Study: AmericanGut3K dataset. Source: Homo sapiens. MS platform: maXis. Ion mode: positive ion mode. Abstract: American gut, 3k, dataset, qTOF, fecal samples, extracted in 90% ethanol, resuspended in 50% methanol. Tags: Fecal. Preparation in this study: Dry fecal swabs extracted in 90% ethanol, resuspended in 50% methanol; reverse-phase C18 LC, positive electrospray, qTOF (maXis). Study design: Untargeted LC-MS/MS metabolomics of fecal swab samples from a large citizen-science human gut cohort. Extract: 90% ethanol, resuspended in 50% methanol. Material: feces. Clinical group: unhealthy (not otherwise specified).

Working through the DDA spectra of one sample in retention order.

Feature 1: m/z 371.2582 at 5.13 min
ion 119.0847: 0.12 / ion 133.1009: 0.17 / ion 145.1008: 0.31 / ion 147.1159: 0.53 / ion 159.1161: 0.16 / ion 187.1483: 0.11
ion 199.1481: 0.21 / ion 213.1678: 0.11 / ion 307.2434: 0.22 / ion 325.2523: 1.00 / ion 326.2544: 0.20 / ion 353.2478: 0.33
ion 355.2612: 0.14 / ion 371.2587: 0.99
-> Composition C24H35O3+; not identified further. Estimated probability 1.00.
Fragment ions: m/z 119.0847 C9H11+ | m/z 133.1009 C10H13+ | m/z 145.1008 C11H13+ | m/z 147.1159 C11H15+ | m/z 159.1161 C12H15+ | m/z 187.1483 C14H19+ | m/z 199.1481 C15H19+ | m/z 325.2523 C23H33O+ (CH2O2 lost) | m/z 353.2478 C24H33O2+ (H2O lost) | m/z 371.2587 C24H35O3+ precursor

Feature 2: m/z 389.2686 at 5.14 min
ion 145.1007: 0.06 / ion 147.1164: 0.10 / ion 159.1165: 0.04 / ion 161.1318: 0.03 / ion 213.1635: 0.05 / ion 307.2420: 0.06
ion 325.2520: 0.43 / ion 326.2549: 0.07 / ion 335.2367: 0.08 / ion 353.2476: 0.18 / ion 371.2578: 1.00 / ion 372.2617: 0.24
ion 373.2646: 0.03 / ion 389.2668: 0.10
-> Composition C24H37O4+; not identified further. Likely class: Steroids and steroid derivatives. Estimated probability 1.00.
Fragment ions: m/z 145.1007 C11H13+ | m/z 147.1164 C11H15+ | m/z 213.1635 C16H21+ | m/z 307.2420 C23H31+ (CH6O4 lost) | m/z 325.2520 C23H33O+ (CH2O2 + H2O lost) | m/z 335.2367 C24H31O+ (3 H2O lost) | m/z 353.2476 C24H33O2+ (2 H2O lost) | m/z 371.2578 C24H35O3+ (H2O lost) | m/z 389.2668 C24H37O4+ precursor

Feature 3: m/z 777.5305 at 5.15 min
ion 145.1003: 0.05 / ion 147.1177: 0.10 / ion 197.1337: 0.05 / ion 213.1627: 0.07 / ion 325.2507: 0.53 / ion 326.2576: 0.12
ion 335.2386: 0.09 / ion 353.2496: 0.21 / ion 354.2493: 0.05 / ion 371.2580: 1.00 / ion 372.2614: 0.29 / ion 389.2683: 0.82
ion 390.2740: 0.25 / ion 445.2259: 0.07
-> Composition C48H73O8+; not identified further. Estimated probability 1.00.
Fragment ions: m/z 145.1003 C11H13+ | m/z 213.1627 C16H21+ | m/z 325.2507 C23H33O+ | m/z 371.2580 C24H35O3+ | m/z 389.2683 C24H37O4+

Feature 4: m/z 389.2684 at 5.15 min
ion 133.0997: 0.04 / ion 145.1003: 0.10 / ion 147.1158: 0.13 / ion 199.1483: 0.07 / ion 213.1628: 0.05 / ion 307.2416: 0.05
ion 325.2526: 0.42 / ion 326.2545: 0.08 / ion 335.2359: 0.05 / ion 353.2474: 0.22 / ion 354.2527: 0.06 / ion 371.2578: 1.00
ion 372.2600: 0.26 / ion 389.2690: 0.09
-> Composition C24H37O4+; not identified further. Estimated probability 1.00.
Fragment ions: m/z 145.1003 C11H13+ | m/z 147.1158 C11H15+ | m/z 199.1483 C15H19+ | m/z 213.1628 C16H21+ | m/z 307.2416 C23H31+ (CH6O4 lost) | m/z 325.2526 C23H33O+ (CH2O2 + H2O lost) | m/z 335.2359 C24H31O+ (3 H2O lost) | m/z 353.2474 C24H33O2+ (2 H2O lost) | m/z 371.2578 C24H35O3+ (H2O lost) | m/z 389.2690 C24H37O4+ precursor

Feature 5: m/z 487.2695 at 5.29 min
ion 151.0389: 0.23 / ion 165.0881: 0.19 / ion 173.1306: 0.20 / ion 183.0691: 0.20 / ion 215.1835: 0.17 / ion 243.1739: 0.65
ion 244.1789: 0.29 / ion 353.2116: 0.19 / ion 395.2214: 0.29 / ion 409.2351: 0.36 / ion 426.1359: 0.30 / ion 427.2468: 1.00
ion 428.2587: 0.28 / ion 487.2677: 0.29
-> Composition C28H39O7+; not identified further. Estimated probability 0.93.
Fragment ions: m/z 151.0389 C8H7O3+ | m/z 243.1739 C17H23O+ | m/z 353.2116 C23H29O3+ | m/z 395.2214 C25H31O4+ (C3H8O3 lost) | m/z 409.2351 C26H33O4+ (C2H6O3 lost) | m/z 427.2468 C26H35O5+ (C2H4O2 lost) | m/z 487.2677 C28H39O7+ precursor

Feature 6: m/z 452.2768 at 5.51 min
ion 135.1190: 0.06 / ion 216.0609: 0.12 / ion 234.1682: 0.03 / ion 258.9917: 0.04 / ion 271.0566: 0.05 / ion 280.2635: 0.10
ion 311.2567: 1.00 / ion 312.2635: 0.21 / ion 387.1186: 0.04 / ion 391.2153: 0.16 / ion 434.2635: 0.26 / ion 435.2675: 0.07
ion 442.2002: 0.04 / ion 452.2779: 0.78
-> Level 3: LPE 16:1 | C21H42NO7P | [M+H]+.
Fragment ions: m/z 280.2635 C18H34NO+ | m/z 311.2567 C19H35O3+ | m/z 434.2635 C21H41NO6P+ (H2O lost) | m/z 452.2779 C21H43NO7P+ precursor

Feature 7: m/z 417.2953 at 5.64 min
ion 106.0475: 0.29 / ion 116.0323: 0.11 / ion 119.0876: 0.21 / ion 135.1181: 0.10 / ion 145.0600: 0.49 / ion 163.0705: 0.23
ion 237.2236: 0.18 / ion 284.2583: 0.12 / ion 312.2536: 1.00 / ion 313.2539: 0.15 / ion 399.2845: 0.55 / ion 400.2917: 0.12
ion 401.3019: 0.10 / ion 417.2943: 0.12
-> C21H41N2O6+; most likely C21H40N2O6 as [M+H]+. No structure assigned. Estimated probability 0.94.
Fragment ions: m/z 145.0600 C5H9N2O3+ | m/z 163.0705 C5H11N2O4+ | m/z 284.2583 C17H34NO2+ | m/z 312.2536 C18H34NO3+ | m/z 399.2845 C21H39N2O5+ (H2O lost) | m/z 417.2943 C21H41N2O6+ precursor
Possible structures for C21H40N2O6 [M+H]+ (probability): CCCCCCCCCCCCCC(O)CC(=O)NCC(=O)NC(CO)C(=O)O (in silico), p=20% | CC(C)CCCCCCCCCCC(O)CC(=O)NCC(=O)NC(CO)C(=O)O (in silico), p=4% | not listed, p=76%

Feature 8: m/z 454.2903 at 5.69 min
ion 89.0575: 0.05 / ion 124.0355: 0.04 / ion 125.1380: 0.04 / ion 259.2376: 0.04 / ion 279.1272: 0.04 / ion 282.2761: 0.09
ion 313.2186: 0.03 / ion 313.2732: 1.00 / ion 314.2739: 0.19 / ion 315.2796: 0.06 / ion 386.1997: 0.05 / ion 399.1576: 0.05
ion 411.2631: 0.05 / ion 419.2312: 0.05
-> Fragments are those of a lysophosphatidylethanolamine. Mass fits LPE 16:0, C21H44NO7P, as [M+H]+. The spectrum gives chain length, not branching or attachment site.
Fragment ions: m/z 313.2732 C19H37O3+

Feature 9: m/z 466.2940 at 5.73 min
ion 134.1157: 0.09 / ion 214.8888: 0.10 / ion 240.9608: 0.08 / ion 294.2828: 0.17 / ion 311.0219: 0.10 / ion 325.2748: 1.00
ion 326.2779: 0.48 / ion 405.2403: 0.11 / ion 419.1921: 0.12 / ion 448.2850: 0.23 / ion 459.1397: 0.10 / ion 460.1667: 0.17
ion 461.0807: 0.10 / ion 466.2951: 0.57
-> Lipid: LPE 17:1 (C22H44NO7P, [M+H]+).
Fragment ions: m/z 325.2748 C20H37O3+ | m/z 405.2403 C20H38O6P+ (C2H7NO lost) | m/z 466.2951 C22H45NO7P+ precursor

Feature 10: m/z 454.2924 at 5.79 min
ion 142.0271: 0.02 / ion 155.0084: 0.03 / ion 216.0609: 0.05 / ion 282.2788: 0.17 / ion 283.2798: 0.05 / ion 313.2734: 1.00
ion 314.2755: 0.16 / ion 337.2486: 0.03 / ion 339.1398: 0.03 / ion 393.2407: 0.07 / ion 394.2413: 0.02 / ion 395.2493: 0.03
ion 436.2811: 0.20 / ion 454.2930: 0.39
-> Lipid: LPE 16:0 (C21H44NO7P, [M+H]+).
Fragment ions: m/z 282.2788 C18H36NO+ | m/z 313.2734 C19H37O3+ | m/z 393.2407 C19H38O6P+ (C2H7NO lost) | m/z 436.2811 C21H43NO6P+ (H2O lost) | m/z 454.2930 C21H45NO7P+ precursor

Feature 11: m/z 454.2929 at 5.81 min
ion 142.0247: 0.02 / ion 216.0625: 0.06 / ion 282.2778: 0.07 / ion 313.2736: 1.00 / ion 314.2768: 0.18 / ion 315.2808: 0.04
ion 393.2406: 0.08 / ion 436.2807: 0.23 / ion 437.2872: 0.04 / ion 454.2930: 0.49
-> Level 3: LPE 16:0 | C21H44NO7P | [M+H]+.
Fragment ions: m/z 216.0625 C5H15NO6P+ | m/z 282.2778 C18H36NO+ | m/z 313.2736 C19H37O3+ | m/z 393.2406 C19H38O6P+ (C2H7NO lost) | m/z 436.2807 C21H43NO6P+ (H2O lost) | m/z 454.2930 C21H45NO7P+ precursor

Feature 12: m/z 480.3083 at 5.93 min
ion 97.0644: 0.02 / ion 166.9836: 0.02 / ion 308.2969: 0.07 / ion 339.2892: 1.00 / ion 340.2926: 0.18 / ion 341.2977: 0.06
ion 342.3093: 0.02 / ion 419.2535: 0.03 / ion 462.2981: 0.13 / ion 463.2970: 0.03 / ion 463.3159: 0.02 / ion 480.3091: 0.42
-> Level 3: LPE 18:1 | C23H46NO7P | [M+H]+.
Fragment ions: m/z 339.2892 C21H39O3+ | m/z 462.2981 C23H45NO6P+ (H2O lost) | m/z 480.3091 C23H47NO7P+ precursor

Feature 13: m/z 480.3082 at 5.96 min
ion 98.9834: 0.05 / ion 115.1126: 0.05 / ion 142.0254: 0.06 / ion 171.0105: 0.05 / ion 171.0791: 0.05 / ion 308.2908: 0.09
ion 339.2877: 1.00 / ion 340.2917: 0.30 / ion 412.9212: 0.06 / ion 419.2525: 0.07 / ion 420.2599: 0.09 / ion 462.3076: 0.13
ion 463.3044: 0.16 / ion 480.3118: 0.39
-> Lipid: LPE 18:1 (C23H46NO7P, [M+H]+).
Fragment ions: m/z 98.9834 H4O4P+ | m/z 142.0254 C2H9NO4P+ | m/z 171.0791 C12H11O+ | m/z 339.2877 C21H39O3+ | m/z 419.2525 C21H40O6P+ (C2H7NO lost) | m/z 480.3118 C23H47NO7P+ precursor

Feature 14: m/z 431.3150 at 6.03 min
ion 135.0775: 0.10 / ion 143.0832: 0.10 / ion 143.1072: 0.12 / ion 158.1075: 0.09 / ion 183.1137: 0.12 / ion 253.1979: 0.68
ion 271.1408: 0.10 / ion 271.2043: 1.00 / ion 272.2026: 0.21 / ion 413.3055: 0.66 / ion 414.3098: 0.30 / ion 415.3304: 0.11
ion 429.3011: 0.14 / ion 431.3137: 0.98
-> Composition C27H43O4+; not identified further. Estimated probability 0.98.
Fragment ions: m/z 143.1072 C8H15O2+ | m/z 271.2043 C19H27O+ | m/z 413.3055 C27H41O3+ (H2O lost) | m/z 431.3137 C27H43O4+ precursor

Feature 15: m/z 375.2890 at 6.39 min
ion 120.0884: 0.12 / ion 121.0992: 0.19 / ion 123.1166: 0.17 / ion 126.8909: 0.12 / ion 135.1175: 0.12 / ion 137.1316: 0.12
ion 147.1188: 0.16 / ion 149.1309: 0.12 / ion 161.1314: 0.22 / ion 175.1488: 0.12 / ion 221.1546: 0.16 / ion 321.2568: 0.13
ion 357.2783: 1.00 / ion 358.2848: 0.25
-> Composition C24H39O3+; not identified further. Likely class: Steroids and steroid derivatives. Estimated probability 1.00.
Fragment ions: m/z 123.1166 C9H15+ | m/z 135.1175 C10H15+ | m/z 137.1316 C10H17+ | m/z 161.1314 C12H17+ | m/z 175.1488 C13H19+ | m/z 321.2568 C24H33+ (3 H2O lost) | m/z 357.2783 C24H37O2+ (H2O lost) | m/z 358.2848 C24H38O2+•

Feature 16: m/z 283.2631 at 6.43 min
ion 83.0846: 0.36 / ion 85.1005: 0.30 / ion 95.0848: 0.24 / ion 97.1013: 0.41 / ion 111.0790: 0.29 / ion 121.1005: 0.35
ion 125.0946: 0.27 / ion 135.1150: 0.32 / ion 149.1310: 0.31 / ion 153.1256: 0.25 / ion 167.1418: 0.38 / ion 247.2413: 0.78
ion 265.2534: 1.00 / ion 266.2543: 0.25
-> Composition C18H35O2+; not identified further. Estimated probability 1.00.
Fragment ions: m/z 83.0846 C6H11+ | m/z 85.1005 C6H13+ | m/z 95.0848 C7H11+ | m/z 97.1013 C7H13+ | m/z 121.1005 C9H13+ | m/z 167.1418 C11H19O+ | m/z 247.2413 C18H31+ (2 H2O lost) | m/z 265.2534 C18H33O+ (H2O lost)

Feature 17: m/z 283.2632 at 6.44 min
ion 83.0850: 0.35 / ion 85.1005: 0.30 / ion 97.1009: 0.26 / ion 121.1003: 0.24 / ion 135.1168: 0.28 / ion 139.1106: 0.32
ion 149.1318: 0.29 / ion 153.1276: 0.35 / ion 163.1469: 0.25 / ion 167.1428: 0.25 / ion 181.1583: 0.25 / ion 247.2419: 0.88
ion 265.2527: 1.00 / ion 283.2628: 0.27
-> Composition C18H35O2+; not identified further. Estimated probability 1.00.
Fragment ions: m/z 83.0850 C6H11+ | m/z 85.1005 C6H13+ | m/z 97.1009 C7H13+ | m/z 121.1003 C9H13+ | m/z 135.1168 C10H15+ | m/z 139.1106 C9H15O+ | m/z 149.1318 C11H17+ | m/z 153.1276 C10H17O+ | m/z 167.1428 C11H19O+ | m/z 181.1583 C12H21O+ | m/z 247.2419 C18H31+ (2 H2O lost) | m/z 265.2527 C18H33O+ (H2O lost) | m/z 283.2628 C18H35O2+ precursor

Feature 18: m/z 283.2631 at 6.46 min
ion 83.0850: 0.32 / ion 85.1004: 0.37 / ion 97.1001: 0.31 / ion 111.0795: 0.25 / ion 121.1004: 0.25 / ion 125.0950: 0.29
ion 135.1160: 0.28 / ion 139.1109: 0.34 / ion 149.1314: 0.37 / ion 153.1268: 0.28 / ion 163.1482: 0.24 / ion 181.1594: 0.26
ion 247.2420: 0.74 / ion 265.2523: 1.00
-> Composition C18H35O2+; not identified further. Estimated probability 1.00.
Fragment ions: m/z 83.0850 C6H11+ | m/z 85.1004 C6H13+ | m/z 97.1001 C7H13+ | m/z 111.0795 C7H11O+ | m/z 121.1004 C9H13+ | m/z 125.0950 C8H13O+ | m/z 135.1160 C10H15+ | m/z 139.1109 C9H15O+ | m/z 149.1314 C11H17+ | m/z 153.1268 C10H17O+ | m/z 181.1594 C12H21O+ | m/z 247.2420 C18H31+ (2 H2O lost) | m/z 265.2523 C18H33O+ (H2O lost)

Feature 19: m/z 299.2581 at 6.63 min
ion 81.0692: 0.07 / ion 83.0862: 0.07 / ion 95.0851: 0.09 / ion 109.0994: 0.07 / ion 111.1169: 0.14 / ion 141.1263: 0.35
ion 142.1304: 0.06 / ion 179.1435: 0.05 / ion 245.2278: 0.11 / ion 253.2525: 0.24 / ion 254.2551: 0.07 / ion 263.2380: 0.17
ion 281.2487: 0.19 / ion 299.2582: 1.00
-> Composition C18H35O3+; not identified further. Estimated probability 1.00.
Fragment ions: m/z 81.0692 C6H9+ | m/z 83.0862 C6H11+ | m/z 95.0851 C7H11+ | m/z 111.1169 C8H15+ | m/z 141.1263 C9H17O+ | m/z 253.2525 C17H33O+ (CH2O2 lost) | m/z 263.2380 C18H31O+ (2 H2O lost) | m/z 281.2487 C18H33O2+ (H2O lost) | m/z 299.2582 C18H35O3+ precursor

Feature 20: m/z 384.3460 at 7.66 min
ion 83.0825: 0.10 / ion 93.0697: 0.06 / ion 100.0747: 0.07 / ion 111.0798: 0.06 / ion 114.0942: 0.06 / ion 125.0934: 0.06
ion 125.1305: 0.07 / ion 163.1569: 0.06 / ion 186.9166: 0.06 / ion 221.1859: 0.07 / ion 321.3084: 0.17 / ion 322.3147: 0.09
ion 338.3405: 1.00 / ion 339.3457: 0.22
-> Composition C23H46NO3+; not identified further. Estimated probability 0.98.
Fragment ions: m/z 93.0697 C7H9+ | m/z 100.0747 C5H10NO+ | m/z 111.0798 C7H11O+ | m/z 338.3405 C22H44NO+ (CH2O2 lost)

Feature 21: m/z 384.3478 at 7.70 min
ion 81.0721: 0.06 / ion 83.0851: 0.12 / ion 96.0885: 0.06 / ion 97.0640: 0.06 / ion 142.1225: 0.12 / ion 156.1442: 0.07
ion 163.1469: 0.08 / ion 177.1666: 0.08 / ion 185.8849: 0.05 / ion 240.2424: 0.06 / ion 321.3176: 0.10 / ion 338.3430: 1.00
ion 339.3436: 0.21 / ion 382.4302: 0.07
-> Composition C23H46NO3+; not identified further. Estimated probability 0.97.
Fragment ions: m/z 83.0851 C6H11+ | m/z 97.0640 C6H9O+ | m/z 142.1225 C8H16NO+ | m/z 163.1469 C12H19+ | m/z 338.3430 C22H44NO+ (CH2O2 lost)

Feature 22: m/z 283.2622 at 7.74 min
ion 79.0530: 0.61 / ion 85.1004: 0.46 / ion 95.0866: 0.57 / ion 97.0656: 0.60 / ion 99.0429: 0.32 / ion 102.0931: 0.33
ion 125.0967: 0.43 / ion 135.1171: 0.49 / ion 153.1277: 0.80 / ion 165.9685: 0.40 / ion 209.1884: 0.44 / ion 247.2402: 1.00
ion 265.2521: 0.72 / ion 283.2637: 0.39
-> Composition C18H35O2+; not identified further. Estimated probability 1.00.
Fragment ions: m/z 79.0530 C6H7+ | m/z 85.1004 C6H13+ | m/z 97.0656 C6H9O+ | m/z 99.0429 C5H7O2+ | m/z 125.0967 C8H13O+ | m/z 135.1171 C10H15+ | m/z 153.1277 C10H17O+ | m/z 209.1884 C14H25O+ (C4H10O lost) | m/z 247.2402 C18H31+ (2 H2O lost) | m/z 265.2521 C18H33O+ (H2O lost) | m/z 283.2637 C18H35O2+ precursor

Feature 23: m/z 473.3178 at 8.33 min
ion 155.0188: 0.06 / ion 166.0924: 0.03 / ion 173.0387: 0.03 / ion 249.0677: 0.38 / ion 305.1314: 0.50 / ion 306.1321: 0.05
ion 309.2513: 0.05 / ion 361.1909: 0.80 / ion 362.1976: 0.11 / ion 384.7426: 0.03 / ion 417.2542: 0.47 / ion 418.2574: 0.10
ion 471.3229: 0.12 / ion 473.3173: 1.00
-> C29H46O3P+; most likely C29H45O3P as [M+H]+. No structure assigned. Estimated probability 0.92.
Fragment ions: m/z 305.1314 C17H22O3P+ | m/z 361.1909 C21H30O3P+ | m/z 362.1976 C21H31O3P+• | m/z 417.2542 C25H38O3P+ (C4H8 lost) | m/z 473.3173 C29H46O3P+ precursor
Possible structures for C29H45O3P [M+H]+ (probability): CC(C)(C)c1ccc(OP(C)(=O)Oc2ccc(C(C)(C)C)cc2C(C)(C)C)c(C(C)(C)C)c1, p=25% | bis(2,4-ditert-butylphenyl) methyl phosphite, COP(Oc1ccc(C(C)(C)C)cc1C(C)(C)C)Oc1ccc(C(C)(C)C)cc1C(C)(C)C, p=14% | Cc1cc(C(C)(C)C)c(OP(O)Oc2ccc(C(C)(C)C)cc2C(C)(C)C)c(C(C)(C)C)c1, p=11% | not listed, p=50%

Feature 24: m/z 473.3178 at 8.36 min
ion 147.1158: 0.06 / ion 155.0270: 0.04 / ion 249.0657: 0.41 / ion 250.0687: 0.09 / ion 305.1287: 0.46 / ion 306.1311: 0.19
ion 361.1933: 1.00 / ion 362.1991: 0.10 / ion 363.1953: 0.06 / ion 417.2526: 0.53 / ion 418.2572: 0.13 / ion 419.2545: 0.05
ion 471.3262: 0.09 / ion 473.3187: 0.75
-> C29H46O3P+; most likely C29H45O3P as [M+H]+. No structure assigned. Estimated probability 0.92.
Fragment ions: m/z 147.1158 C11H15+ | m/z 249.0657 C13H14O3P+ | m/z 305.1287 C17H22O3P+ | m/z 361.1933 C21H30O3P+ | m/z 417.2526 C25H38O3P+ (C4H8 lost) | m/z 473.3187 C29H46O3P+ precursor
Possible structures for C29H45O3P [M+H]+ (probability): CC(C)(C)c1ccc(OP(C)(=O)Oc2ccc(C(C)(C)C)cc2C(C)(C)C)c(C(C)(C)C)c1, p=25% | bis(2,4-ditert-butylphenyl) methyl phosphite, COP(Oc1ccc(C(C)(C)C)cc1C(C)(C)C)Oc1ccc(C(C)(C)C)cc1C(C)(C)C, p=14% | Cc1cc(C(C)(C)C)c(OP(O)Oc2ccc(C(C)(C)C)cc2C(C)(C)C)c(C(C)(C)C)c1, p=11% | not listed, p=50%

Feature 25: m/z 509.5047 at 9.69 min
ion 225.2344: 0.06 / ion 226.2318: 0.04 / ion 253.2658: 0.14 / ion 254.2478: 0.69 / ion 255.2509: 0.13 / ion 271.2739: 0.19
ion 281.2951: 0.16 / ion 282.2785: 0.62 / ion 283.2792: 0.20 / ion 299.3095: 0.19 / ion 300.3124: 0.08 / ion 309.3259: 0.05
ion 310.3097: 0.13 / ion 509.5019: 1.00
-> C32H65N2O2+; most likely C32H64N2O2 as [M+H]+. No structure assigned. Estimated probability 0.92.
Fragment ions: m/z 254.2478 C16H32NO+ | m/z 271.2739 C16H35N2O+ | m/z 281.2951 C18H37N2+ | m/z 282.2785 C18H36NO+ | m/z 309.3259 C20H41N2+ | m/z 310.3097 C20H40NO+ | m/z 509.5019 C32H65N2O2+ precursor
Possible structures for C32H64N2O2 [M+H]+ (probability): N-[2-(tetradecanoylamino)ethyl]hexadecanamide, CCCCCCCCCCCCCCCC(=O)NCCNC(=O)CCCCCCCCCCCCC, p=50% | not listed, p=50%
